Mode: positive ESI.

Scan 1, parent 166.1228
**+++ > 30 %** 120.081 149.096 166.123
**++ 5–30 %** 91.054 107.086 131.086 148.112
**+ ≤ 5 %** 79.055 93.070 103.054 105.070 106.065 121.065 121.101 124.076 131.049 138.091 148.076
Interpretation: Composition C10H16NO+; not identified further. tR 69 s.
Peak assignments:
91.054 = C7H7+
105.070 = C8H9+
107.086 = C8H11+
120.081 = C8H10N+
131.086 = C10H11+
138.091 = C8H12NO+
148.112 = C10H14N+
149.096 = C10H13O+
166.123 = precursor

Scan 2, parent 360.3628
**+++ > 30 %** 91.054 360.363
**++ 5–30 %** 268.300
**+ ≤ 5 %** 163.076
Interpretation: [M]+ of C25H46N: Cetalkonium, CCCCCCCCCCCCCCCC[N+](C)(C)Cc1ccccc1, or an isomer much like it. tR 630 s.
Chance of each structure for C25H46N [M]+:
Cetalkonium, CCCCCCCCCCCCCCCC[N+](C)(C)Cc1ccccc1 (95%)
none of these (5%)
Peak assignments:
91.054 = C7H7+
268.300 = C18H38N+
360.363 = precursor

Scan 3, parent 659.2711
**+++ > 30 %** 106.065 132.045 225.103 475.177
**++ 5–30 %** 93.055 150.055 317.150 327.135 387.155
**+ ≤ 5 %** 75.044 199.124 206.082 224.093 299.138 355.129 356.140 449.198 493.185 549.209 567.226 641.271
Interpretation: Ion C35H39N4O9+, likely [M+H]+ of C35H38N4O9; structure open. tR 453 s.
Chance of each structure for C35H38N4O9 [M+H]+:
O=C(Nc1ccc(Cc2ccc(NC(=O)OCC(O)CO)cc2)cc1)Nc1ccc(Cc2ccc(NC(=O)OCC(O)CO)cc2)cc1 (in silico) (20%)
none of these (80%)
Peak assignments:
93.055 = C3H9O3+
106.065 = C7H8N+
132.045 = C8H6NO+
150.055 = C8H8NO2+
199.124 = C13H15N2+
225.103 = C14H13N2O+
317.150 = C17H21N2O4+
327.135 = C18H19N2O4+
387.155 = C20H23N2O6+
475.177 = C28H27O7+
493.185 = C28H29O8+

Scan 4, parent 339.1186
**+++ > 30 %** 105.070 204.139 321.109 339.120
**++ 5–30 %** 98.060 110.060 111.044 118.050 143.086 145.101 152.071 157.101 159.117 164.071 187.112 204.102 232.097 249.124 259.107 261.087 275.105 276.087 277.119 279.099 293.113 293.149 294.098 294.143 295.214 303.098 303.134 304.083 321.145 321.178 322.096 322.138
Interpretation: Ion C15H19N2O7+, likely [M+H]+ of C15H18N2O7; structure open. tR 74 s.
Peak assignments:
98.060 = C5H8NO+
105.070 = C8H9+
110.060 = C6H8NO+
111.044 = C6H7O2+
118.050 = C4H8NO3+
143.086 = C11H11+
145.101 = C11H13+
152.071 = C8H10NO2+
157.101 = C12H13+
159.117 = C12H15+
164.071 = C9H10NO2+
187.112 = C13H15O+
204.102 = C12H14NO2+
204.139 = C13H18NO+
232.097 = C13H14NO3+
249.124 = C13H17N2O3+
259.107 = C14H15N2O3+
261.087 = C13H13N2O4+
276.087 = C14H14NO5+
277.119 = C14H17N2O4+
293.113 = C14H17N2O5+
294.098 = C14H16NO6+
303.098 = C15H15N2O5+
321.109 = C15H17N2O6+
339.120 = precursor

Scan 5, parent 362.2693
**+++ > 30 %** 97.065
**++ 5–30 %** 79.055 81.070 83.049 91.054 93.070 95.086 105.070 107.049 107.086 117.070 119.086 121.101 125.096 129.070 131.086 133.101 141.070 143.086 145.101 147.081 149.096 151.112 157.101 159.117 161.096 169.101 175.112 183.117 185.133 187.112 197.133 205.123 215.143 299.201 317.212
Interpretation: Composition C22H36NO3+; not identified further. tR 608 s.
Peak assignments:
79.055 = C6H7+
81.070 = C6H9+
83.049 = C5H7O+
91.054 = C7H7+
93.070 = C7H9+
95.086 = C7H11+
97.065 = C6H9O+
105.070 = C8H9+
107.049 = C7H7O+
107.086 = C8H11+
117.070 = C9H9+
119.086 = C9H11+
121.101 = C9H13+
125.096 = C8H13O+
129.070 = C10H9+
131.086 = C10H11+
133.101 = C10H13+
141.070 = C11H9+
143.086 = C11H11+
145.101 = C11H13+
147.081 = C10H11O+
149.096 = C10H13O+
151.112 = C10H15O+
157.101 = C12H13+
159.117 = C12H15+
161.096 = C11H13O+
169.101 = C13H13+
175.112 = C12H15O+
183.117 = C14H15+
185.133 = C14H17+
187.112 = C13H15O+
197.133 = C15H17+
205.123 = C13H17O2+
215.143 = C15H19O+
299.201 = C20H27O2+
317.212 = C20H29O3+

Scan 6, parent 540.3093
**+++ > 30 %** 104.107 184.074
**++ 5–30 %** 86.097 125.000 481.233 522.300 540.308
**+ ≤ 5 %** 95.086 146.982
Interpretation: Composition C28H47NO7P+; not identified further. tR 575 s.
Peak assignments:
86.097 = C5H12N+
104.107 = C5H14NO+
125.000 = C2H6O4P+
184.074 = C5H15NO4P+
540.308 = precursor

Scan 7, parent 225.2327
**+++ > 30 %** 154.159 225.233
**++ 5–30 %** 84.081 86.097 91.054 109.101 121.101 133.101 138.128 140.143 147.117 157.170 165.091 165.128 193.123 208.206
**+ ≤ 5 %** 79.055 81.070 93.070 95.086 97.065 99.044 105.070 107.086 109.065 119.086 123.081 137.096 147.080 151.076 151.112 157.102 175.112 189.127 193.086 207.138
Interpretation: Ion C14H29N2+, likely [M+H]+ of C14H28N2; structure open. tR 488 s.
Peak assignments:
81.070 = C6H9+
84.081 = C5H10N+
86.097 = C5H12N+
91.054 = C7H7+
93.070 = C7H9+
105.070 = C8H9+
107.086 = C8H11+
109.101 = C8H13+
119.086 = C9H11+
121.101 = C9H13+
138.128 = C9H16N+
140.143 = C9H18N+
154.159 = C10H20N+
157.170 = C9H21N2+
208.206 = C14H26N+
225.233 = precursor

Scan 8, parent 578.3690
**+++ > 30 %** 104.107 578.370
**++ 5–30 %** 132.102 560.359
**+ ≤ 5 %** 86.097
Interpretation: Best ion formula, uncertain: C32H52NO8+. tR 529 s.
Peak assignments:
104.107 = C5H14NO+
132.102 = C6H14NO2+
560.359 = C32H50NO7+
578.370 = precursor

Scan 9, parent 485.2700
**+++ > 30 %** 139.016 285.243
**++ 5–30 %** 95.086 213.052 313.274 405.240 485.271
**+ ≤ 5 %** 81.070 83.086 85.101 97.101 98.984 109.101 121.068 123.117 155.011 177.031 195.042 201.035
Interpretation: No confident match or formula. tR 570 s.

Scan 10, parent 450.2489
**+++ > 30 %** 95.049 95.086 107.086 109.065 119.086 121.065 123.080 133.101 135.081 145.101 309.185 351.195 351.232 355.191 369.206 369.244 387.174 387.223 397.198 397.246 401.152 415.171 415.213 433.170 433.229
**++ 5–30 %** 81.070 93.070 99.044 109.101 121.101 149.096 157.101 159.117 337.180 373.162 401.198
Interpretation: Composition C24H36NO7+; not identified further. tR 494 s.
Peak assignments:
81.070 = C6H9+
93.070 = C7H9+
95.049 = C6H7O+
95.086 = C7H11+
99.044 = C5H7O2+
107.086 = C8H11+
109.065 = C7H9O+
109.101 = C8H13+
119.086 = C9H11+
121.065 = C8H9O+
121.101 = C9H13+
123.080 = C8H11O+
133.101 = C10H13+
135.081 = C9H11O+
145.101 = C11H13+
149.096 = C10H13O+
157.101 = C12H13+
159.117 = C12H15+
309.185 = C21H25O2+
337.180 = C22H25O3+
351.195 = C23H27O3+
355.191 = C22H27O4+
369.206 = C23H29O4+
397.246 = C21H35NO6+•
415.213 = C24H31O6+

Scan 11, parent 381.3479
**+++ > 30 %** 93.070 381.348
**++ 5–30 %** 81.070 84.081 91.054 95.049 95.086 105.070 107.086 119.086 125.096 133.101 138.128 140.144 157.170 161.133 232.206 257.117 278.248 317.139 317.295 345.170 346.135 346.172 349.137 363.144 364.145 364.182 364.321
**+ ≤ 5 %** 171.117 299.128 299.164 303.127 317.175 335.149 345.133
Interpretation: Ion C23H45N2O2+, likely [M+H]+ of C23H44N2O2; structure open. tR 336 s.
Peak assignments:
81.070 = C6H9+
84.081 = C5H10N+
91.054 = C7H7+
93.070 = C7H9+
95.049 = C6H7O+
95.086 = C7H11+
105.070 = C8H9+
107.086 = C8H11+
119.086 = C9H11+
125.096 = C8H13O+
133.101 = C10H13+
138.128 = C9H16N+
140.144 = C9H18N+
157.170 = C9H21N2+
161.133 = C12H17+
171.117 = C13H15+
278.248 = C18H32NO+
317.295 = C21H37N2+
364.321 = C23H42NO2+
381.348 = precursor

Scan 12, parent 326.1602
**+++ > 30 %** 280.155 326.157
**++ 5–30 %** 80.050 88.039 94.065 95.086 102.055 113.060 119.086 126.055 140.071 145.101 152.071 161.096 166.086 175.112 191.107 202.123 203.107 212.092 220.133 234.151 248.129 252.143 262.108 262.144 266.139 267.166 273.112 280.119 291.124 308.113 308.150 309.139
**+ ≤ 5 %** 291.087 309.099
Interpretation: No confident match or formula. tR 201 s.

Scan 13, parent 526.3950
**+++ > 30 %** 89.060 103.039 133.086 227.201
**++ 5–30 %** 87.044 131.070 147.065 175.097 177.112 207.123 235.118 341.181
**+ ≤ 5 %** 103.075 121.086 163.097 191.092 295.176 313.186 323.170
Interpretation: Ion C26H56NO9+, likely [M+NH4]+ of C26H52O9; structure open. Likely class: Carboxylic acids and derivatives. tR 627 s.
Chance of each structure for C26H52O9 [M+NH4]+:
CCCCCCCCCCCCOC(=O)COCCOCCOCCOCCOCCOCCO (in silico) (12%)
none of these (88%)
Peak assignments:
87.044 = C4H7O2+
89.060 = C4H9O2+
103.039 = C4H7O3+
131.070 = C6H11O3+
133.086 = C6H13O3+
147.065 = C6H11O4+
175.097 = C8H15O4+
177.112 = C8H17O4+
207.123 = C9H19O5+
227.201 = C14H27O2+
235.118 = C10H19O6+
295.176 = C13H27O7+
341.181 = C14H29O9+

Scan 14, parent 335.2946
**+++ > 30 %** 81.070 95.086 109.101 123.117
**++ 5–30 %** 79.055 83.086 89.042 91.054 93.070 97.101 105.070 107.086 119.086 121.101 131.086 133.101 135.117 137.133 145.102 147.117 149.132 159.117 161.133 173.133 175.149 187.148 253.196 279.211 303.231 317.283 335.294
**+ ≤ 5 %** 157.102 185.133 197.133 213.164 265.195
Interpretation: Composition C22H39O2+; not identified further. tR 653 s.
Peak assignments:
79.055 = C6H7+
81.070 = C6H9+
83.086 = C6H11+
91.054 = C7H7+
93.070 = C7H9+
95.086 = C7H11+
97.101 = C7H13+
105.070 = C8H9+
107.086 = C8H11+
109.101 = C8H13+
119.086 = C9H11+
121.101 = C9H13+
123.117 = C9H15+
131.086 = C10H11+
133.101 = C10H13+
135.117 = C10H15+
137.133 = C10H17+
145.102 = C11H13+
147.117 = C11H15+
149.132 = C11H17+
157.102 = C12H13+
159.117 = C12H15+
161.133 = C12H17+
173.133 = C13H17+
175.149 = C13H19+
317.283 = C22H37O+
335.294 = precursor

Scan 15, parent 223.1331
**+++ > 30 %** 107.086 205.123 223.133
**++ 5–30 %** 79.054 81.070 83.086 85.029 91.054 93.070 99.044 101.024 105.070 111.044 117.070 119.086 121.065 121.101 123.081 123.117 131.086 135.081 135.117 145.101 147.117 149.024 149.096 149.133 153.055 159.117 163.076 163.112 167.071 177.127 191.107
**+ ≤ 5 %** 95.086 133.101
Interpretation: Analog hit: parthenolide | C=C1C(=O)OC2C1CCC(C)=CCCC1(C)OC21 | [M+H]+ | delta -26.0157 | -C2H2. Formula C13H18O3, [M+H]+. The link is tentative. tR 540 s.
Peak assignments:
79.054 = C6H7+
81.070 = C6H9+
83.086 = C6H11+
91.054 = C7H7+
93.070 = C7H9+
95.086 = C7H11+
105.070 = C8H9+
107.086 = C8H11+
111.044 = C6H7O2+
117.070 = C9H9+
119.086 = C9H11+
121.065 = C8H9O+
121.101 = C9H13+
123.081 = C8H11O+
131.086 = C10H11+
133.101 = C10H13+
135.081 = C9H11O+
135.117 = C10H15+
145.101 = C11H13+
147.117 = C11H15+
149.096 = C10H13O+
149.133 = C11H17+
159.117 = C12H15+
163.076 = C10H11O2+
163.112 = C11H15O+
177.127 = C12H17O+
191.107 = C12H15O2+
205.123 = C13H17O2+
223.133 = precursor

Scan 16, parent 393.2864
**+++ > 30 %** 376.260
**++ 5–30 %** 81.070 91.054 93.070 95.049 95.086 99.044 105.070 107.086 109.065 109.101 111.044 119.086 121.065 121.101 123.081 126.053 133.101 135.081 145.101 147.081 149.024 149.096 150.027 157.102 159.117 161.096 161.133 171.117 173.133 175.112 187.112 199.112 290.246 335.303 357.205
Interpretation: Best ion formula, uncertain: C21H37N4O3+. Another ion of the same compound would help confirm this. tR 563 s.
Peak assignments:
81.070 = C6H9+
91.054 = C7H7+
93.070 = C7H9+
95.049 = C6H7O+
95.086 = C7H11+
99.044 = C5H7O2+
105.070 = C8H9+
107.086 = C8H11+
109.065 = C7H9O+
109.101 = C8H13+
111.044 = C6H7O2+
119.086 = C9H11+
121.065 = C8H9O+
121.101 = C9H13+
123.081 = C8H11O+
126.053 = C4H6N4O+•
133.101 = C10H13+
135.081 = C9H11O+
145.101 = C11H13+
147.081 = C10H11O+
149.024 = C8H5O3+
149.096 = C10H13O+
157.102 = C12H13+
159.117 = C12H15+
161.096 = C11H13O+
161.133 = C12H17+
171.117 = C13H15+
173.133 = C13H17+
175.112 = C12H15O+
187.112 = C13H15O+
199.112 = C14H15O+
376.260 = C21H34N3O3+

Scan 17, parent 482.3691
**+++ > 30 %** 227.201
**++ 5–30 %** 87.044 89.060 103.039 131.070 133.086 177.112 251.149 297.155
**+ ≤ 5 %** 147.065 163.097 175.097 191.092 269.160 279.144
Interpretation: Ion C24H52NO8+, likely [M+NH4]+ of C24H48O8; structure open. tR 628 s.
Chance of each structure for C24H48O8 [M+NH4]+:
CCCCCCCCCCCC(=O)OCCOCCOCCOCCOCCOCCO (12%)
CCCCCCCCCCCCOC(=O)COCCOCCOCCOCCOCCO (in silico) (3%)
none of these (85%)
Peak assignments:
87.044 = C4H7O2+
89.060 = C4H9O2+
103.039 = C4H7O3+
131.070 = C6H11O3+
133.086 = C6H13O3+
175.097 = C8H15O4+
177.112 = C8H17O4+
227.201 = C14H27O2+
251.149 = C11H23O6+
297.155 = C12H25O8+

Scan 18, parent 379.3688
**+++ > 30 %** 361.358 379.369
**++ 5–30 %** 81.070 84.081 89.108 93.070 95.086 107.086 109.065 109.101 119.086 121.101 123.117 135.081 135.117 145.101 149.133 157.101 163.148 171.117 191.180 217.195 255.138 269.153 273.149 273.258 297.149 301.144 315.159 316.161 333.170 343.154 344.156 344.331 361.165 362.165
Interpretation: Ion C24H47N2O+, likely [M+H]+ of C24H46N2O; structure open. tR 397 s.
Peak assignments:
81.070 = C6H9+
84.081 = C5H10N+
89.108 = C4H13N2+
93.070 = C7H9+
95.086 = C7H11+
107.086 = C8H11+
109.065 = C7H9O+
109.101 = C8H13+
119.086 = C9H11+
121.101 = C9H13+
123.117 = C9H15+
135.081 = C9H11O+
135.117 = C10H15+
145.101 = C11H13+
149.133 = C11H17+
157.101 = C12H13+
163.148 = C12H19+
171.117 = C13H15+
191.180 = C14H23+
344.331 = C24H42N+
361.358 = C24H45N2+
379.369 = precursor

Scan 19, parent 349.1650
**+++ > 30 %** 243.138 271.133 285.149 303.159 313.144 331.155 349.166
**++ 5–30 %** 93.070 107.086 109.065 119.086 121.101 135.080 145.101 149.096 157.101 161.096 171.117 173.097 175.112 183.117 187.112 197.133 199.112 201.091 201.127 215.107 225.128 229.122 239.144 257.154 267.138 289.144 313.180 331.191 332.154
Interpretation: Composition C19H25O6+; not identified further. tR 378 s.
Peak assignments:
93.070 = C7H9+
107.086 = C8H11+
109.065 = C7H9O+
119.086 = C9H11+
121.101 = C9H13+
135.080 = C9H11O+
145.101 = C11H13+
149.096 = C10H13O+
157.101 = C12H13+
161.096 = C11H13O+
171.117 = C13H15+
173.097 = C12H13O+
175.112 = C12H15O+
183.117 = C14H15+
187.112 = C13H15O+
197.133 = C15H17+
199.112 = C14H15O+
201.091 = C13H13O2+
201.127 = C14H17O+
215.107 = C14H15O2+
225.128 = C16H17O+
229.122 = C15H17O2+
239.144 = C17H19O+
243.138 = C16H19O2+
257.154 = C17H21O2+
267.138 = C18H19O2+
271.133 = C17H19O3+
285.149 = C18H21O3+
289.144 = C17H21O4+
303.159 = C18H23O4+
313.144 = C19H21O4+
331.155 = C19H23O5+
349.166 = precursor

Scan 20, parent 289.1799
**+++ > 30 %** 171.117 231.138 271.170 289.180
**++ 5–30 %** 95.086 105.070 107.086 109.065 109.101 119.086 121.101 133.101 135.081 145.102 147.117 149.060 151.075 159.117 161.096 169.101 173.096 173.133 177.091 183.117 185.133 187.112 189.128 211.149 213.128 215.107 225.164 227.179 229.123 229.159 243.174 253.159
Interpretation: Level 3: related to the [M+H]+ ion of 3,8,12,16-tetramethyl-7,18-dioxatricyclo[13.3.0.06,8]octadeca-2,11,15-trien-17-one, CC1=CCCC2(C)OC2CCC(C)=CC2OC(=O)C(C)=C2CC1, with -C2H4 (-28.0313 Da). Formula C18H24O3, [M+H]+. The scaffold is a hypothesis. tR 559 s.
Peak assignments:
95.086 = C7H11+
105.070 = C8H9+
107.086 = C8H11+
109.101 = C8H13+
119.086 = C9H11+
121.101 = C9H13+
133.101 = C10H13+
135.081 = C9H11O+
145.102 = C11H13+
147.117 = C11H15+
149.060 = C9H9O2+
159.117 = C12H15+
161.096 = C11H13O+
169.101 = C13H13+
171.117 = C13H15+
173.096 = C12H13O+
173.133 = C13H17+
177.091 = C11H13O2+
183.117 = C14H15+
185.133 = C14H17+
189.128 = C13H17O+
211.149 = C16H19+
213.128 = C15H17O+
225.164 = C17H21+
227.179 = C17H23+
229.159 = C16H21O+
243.174 = C17H23O+
253.159 = C18H21O+
271.170 = C18H23O2+
289.180 = precursor

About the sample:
Source given for the study: Ocean Environmental Samples
Instrument: Q Exactive
Study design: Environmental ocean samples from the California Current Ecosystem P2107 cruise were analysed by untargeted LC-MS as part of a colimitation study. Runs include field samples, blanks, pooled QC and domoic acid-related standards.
Method: Q Exactive
Title: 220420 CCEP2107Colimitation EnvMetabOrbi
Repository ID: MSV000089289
